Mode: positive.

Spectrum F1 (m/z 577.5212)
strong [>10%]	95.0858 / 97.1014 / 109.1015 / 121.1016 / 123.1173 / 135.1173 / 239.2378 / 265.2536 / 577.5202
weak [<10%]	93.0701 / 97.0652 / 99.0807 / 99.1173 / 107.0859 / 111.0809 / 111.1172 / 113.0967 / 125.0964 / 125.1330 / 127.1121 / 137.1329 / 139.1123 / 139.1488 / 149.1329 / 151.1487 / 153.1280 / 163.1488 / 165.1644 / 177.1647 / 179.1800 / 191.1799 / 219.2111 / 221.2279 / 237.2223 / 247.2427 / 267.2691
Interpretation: The ion is C37H69O4+. Observed at 17.3 min.

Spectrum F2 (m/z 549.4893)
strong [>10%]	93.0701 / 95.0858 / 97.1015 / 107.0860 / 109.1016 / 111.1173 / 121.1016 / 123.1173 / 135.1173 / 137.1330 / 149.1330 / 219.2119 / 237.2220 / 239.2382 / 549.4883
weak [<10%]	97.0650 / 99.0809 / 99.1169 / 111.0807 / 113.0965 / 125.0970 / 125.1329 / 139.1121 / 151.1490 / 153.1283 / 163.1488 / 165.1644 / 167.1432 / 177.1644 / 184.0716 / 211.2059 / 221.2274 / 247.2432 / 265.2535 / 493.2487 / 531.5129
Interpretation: Fragment formulas: 121.1016 C9H13+, 109.1016 C8H13+, 97.1015 C7H13+, 95.0858 C7H11+. The ion is C35H65O4+. Likely class: Glycerolipids. Observed at 19.3 min.

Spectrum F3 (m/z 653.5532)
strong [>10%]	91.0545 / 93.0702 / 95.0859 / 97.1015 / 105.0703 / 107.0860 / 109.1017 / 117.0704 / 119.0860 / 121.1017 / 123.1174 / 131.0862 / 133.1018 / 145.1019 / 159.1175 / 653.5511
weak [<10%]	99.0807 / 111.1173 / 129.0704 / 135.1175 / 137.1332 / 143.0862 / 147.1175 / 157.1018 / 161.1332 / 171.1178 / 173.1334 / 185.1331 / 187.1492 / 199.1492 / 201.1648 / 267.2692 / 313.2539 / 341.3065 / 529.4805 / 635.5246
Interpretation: Assigned ions: 131.0862 C10H11+, 109.1017 C8H13+, 95.0859 C7H11+. The ion is C43H73O4+. Observed at 17.6 min.

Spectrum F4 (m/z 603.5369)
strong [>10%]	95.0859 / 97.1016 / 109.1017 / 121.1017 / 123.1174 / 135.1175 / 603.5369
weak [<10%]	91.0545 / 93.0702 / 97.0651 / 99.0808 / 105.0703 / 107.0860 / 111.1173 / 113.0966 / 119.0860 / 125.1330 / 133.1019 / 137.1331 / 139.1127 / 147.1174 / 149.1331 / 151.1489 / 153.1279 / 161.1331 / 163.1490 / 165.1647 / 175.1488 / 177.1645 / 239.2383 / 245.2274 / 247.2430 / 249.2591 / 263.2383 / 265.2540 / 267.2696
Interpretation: Assigned ions: 109.1017 C8H13+, 95.0859 C7H11+. C39H71O4+; most likely C39H72O5 as [M+H-H2O]+. No structure assigned. Likely class: Glycerolipids. Observed at 17.7 min.

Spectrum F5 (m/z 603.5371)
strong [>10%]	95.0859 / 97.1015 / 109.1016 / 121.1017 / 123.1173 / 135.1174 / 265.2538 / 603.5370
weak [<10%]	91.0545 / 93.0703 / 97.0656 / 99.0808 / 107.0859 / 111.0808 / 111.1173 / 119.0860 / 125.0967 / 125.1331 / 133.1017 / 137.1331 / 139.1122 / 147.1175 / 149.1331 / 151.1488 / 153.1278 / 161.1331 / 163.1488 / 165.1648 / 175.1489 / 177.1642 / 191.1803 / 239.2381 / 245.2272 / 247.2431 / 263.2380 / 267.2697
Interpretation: Fragments: 123.1173 C9H15+, 109.1016 C8H13+, 97.1015 C7H13+, 95.0859 C7H11+. C39H71O4+; most likely C39H72O5 as [M+H-H2O]+. No structure assigned. Likely class: Glycerolipids. Observed at 17.5 min.

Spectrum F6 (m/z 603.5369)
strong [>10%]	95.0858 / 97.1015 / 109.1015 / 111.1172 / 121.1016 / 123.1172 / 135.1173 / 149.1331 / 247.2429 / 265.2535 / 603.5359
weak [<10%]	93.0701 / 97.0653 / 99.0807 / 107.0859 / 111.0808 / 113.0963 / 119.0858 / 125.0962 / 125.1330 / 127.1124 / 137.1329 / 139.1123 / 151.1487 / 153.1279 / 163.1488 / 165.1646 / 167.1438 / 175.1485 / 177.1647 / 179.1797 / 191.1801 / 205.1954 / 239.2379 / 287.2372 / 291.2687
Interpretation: Main product ions: 265.2535 C18H33O+, 135.1173 C10H15+, 121.1016 C9H13+, 109.1015 C8H13+, 97.1015 C7H13+, 95.0858 C7H11+. C39H71O4+; most likely C39H72O5 as [M+H-H2O]+. No structure assigned. Likely class: Glycerolipids. Observed at 17.3 min.

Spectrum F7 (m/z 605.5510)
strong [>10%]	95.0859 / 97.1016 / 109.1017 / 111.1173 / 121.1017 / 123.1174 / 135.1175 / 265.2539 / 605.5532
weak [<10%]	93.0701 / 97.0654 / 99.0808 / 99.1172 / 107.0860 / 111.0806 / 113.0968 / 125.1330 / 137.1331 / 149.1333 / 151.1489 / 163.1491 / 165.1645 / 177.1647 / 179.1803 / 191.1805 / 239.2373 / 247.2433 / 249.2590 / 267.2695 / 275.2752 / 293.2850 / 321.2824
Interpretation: Fragment formulas: 109.1017 C8H13+, 97.1016 C7H13+, 95.0859 C7H11+. C39H73O4+; most likely C39H74O5 as [M+H-H2O]+. No structure assigned. Likely class: Glycerolipids. Observed at 18.9 min.

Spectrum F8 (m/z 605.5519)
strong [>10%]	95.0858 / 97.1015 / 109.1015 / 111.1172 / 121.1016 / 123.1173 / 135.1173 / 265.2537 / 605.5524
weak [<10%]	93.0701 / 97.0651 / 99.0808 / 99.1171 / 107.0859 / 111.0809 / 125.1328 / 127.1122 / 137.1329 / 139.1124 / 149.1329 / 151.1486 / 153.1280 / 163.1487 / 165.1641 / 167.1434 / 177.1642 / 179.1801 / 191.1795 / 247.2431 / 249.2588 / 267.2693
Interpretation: Assigned ions: 265.2537 C18H33O+, 109.1015 C8H13+, 97.1015 C7H13+, 95.0858 C7H11+. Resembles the [M+H-H2O]+ spectrum of DG 34:1 (m/z 577.5190); the precursor differs by +C2H4. Ion formula C39H73O4+. The link is tentative. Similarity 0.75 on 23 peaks. Observed at 19.0 min.

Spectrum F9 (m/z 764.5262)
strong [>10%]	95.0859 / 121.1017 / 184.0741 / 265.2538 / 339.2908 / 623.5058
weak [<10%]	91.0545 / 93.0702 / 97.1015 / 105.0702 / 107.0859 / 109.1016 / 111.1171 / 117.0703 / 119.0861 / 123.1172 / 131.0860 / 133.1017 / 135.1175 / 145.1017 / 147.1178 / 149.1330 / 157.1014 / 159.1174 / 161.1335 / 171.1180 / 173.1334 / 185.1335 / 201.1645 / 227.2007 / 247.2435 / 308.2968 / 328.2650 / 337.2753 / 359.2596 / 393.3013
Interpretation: Main product ions: 339.2908 C21H39O3+, 184.0741 C5H15NO4P+, 95.0859 C7H11+. The ion is C43H75NO8P+. Likely class: Glycerophospholipids. Observed at 18.4 min.

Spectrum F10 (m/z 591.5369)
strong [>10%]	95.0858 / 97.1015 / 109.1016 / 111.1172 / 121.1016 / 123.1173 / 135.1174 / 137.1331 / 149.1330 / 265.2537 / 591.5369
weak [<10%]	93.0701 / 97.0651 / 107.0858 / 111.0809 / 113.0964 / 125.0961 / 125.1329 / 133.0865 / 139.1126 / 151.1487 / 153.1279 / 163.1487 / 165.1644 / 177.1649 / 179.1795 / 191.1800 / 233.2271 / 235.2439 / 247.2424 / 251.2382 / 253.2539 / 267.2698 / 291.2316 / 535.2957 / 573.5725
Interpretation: Main product ions: 135.1174 C10H15+, 123.1173 C9H15+, 121.1016 C9H13+, 109.1016 C8H13+, 97.1015 C7H13+, 95.0858 C7H11+. The ion is C38H71O4+. Likely class: Glycerolipids. Observed at 18.1 min.

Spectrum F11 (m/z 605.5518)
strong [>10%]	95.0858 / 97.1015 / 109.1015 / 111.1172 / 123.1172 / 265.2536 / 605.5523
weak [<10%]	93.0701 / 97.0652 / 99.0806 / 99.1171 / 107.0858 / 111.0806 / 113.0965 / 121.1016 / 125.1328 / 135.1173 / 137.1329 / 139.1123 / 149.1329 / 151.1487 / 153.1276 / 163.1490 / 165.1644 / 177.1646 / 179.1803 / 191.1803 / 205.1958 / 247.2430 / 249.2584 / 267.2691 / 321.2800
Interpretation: Main product ions: 265.2536 C18H33O+, 123.1172 C9H15+, 111.1172 C8H15+, 109.1015 C8H13+, 97.1015 C7H13+, 95.0858 C7H11+. C39H73O4+; most likely C39H74O5 as [M+H-H2O]+. No structure assigned. Likely class: Glycerolipids. Observed at 19.1 min.

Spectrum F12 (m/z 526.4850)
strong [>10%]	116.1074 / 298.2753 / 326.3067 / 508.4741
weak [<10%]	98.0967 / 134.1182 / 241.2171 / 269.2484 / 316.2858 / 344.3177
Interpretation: Fragment formulas: 508.4741 C32H62NO3+, 326.3067 C20H40NO2+, 298.2753 C18H36NO2+, 269.2484 C17H33O2+, 241.2171 C15H29O2+, 116.1074 C6H14NO+. The ion is C32H64NO4+. Likely class: Fatty Acyls. Observed at 17.7 min.

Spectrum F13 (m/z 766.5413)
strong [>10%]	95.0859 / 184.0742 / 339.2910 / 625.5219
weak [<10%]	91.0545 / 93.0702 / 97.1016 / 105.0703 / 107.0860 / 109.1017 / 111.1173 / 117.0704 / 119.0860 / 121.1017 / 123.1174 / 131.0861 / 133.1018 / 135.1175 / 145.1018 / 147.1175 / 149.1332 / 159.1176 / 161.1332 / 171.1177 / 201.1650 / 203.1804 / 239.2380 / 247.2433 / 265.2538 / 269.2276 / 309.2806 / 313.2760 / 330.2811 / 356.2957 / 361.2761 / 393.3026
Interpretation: Peaks explained: 625.5219 C41H69O4+, 339.2910 C21H39O3+, 184.0742 C5H15NO4P+, 95.0859 C7H11+. The ion is C43H77NO8P+. Likely class: Glycerophospholipids. Observed at 19.6 min.

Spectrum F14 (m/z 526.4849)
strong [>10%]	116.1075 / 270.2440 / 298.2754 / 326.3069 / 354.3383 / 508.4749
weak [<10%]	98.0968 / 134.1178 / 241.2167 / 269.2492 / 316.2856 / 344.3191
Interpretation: Main product ions: 354.3383 C22H44NO2+, 326.3069 C20H40NO2+, 298.2754 C18H36NO2+. The ion is C32H64NO4+. Likely class: Fatty Acyls. Observed at 17.9 min.

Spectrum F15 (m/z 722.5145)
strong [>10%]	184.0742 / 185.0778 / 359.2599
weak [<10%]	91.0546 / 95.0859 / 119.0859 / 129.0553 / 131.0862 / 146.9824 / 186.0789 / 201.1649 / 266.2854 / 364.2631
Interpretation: Peaks explained: 364.2631 C18H39NO4P+, 359.2599 C23H35O3+, 184.0742 C5H15NO4P+. The ion is C41H73NO7P+. Likely class: Glycerophospholipids. Observed at 19.3 min.

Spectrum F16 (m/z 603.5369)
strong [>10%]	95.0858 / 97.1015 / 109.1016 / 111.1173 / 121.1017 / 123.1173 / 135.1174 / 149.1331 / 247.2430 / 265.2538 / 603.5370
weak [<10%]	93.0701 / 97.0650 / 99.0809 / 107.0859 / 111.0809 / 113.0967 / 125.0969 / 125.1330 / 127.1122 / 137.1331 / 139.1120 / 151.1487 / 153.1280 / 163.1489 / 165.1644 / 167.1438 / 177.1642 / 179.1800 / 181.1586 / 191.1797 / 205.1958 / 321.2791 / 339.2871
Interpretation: Main product ions: 265.2538 C18H33O+, 109.1016 C8H13+, 95.0858 C7H11+. C39H71O4+; most likely C39H72O5 as [M+H-H2O]+. No structure assigned. Likely class: Glycerolipids. Observed at 17.2 min.

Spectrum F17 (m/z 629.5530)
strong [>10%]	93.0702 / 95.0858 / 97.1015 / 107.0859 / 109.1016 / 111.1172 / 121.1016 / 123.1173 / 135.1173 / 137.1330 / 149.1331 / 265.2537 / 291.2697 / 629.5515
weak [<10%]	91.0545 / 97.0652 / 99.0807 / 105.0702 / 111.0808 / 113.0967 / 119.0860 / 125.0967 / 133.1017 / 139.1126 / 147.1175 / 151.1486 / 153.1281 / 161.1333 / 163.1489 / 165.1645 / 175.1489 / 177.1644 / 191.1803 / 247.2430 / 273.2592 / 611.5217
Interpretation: Peaks explained: 121.1016 C9H13+, 109.1016 C8H13+, 97.1015 C7H13+, 95.0858 C7H11+. Best ion formula, uncertain: C41H73O4+. Observed at 17.6 min.

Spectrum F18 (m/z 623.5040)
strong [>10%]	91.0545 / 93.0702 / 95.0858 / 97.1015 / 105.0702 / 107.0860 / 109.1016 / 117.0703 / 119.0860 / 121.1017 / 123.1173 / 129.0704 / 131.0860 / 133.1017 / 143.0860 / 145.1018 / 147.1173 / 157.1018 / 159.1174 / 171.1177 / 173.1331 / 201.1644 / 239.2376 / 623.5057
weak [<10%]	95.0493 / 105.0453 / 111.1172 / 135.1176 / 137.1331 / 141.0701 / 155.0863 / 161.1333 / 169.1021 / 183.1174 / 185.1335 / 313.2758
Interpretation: Fragment formulas: 131.0860 C10H11+, 95.0858 C7H11+, 91.0545 C7H7+. C41H67O4+; most likely C41H68O5 as [M+H-H2O]+. No structure assigned. Likely class: Glycerolipids. Observed at 19.1 min.

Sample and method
Organism: Homo sapiens
Acquired on: LTQ Orbitrap Velos
Preparation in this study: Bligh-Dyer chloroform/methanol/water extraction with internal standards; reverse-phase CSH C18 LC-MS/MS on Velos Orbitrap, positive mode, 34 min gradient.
Strain: HEK293T-ACE2
Material: cells
Treatment: SARS-CoV-2 infection (USA-WA1/2020)
Time: 24 h
Project: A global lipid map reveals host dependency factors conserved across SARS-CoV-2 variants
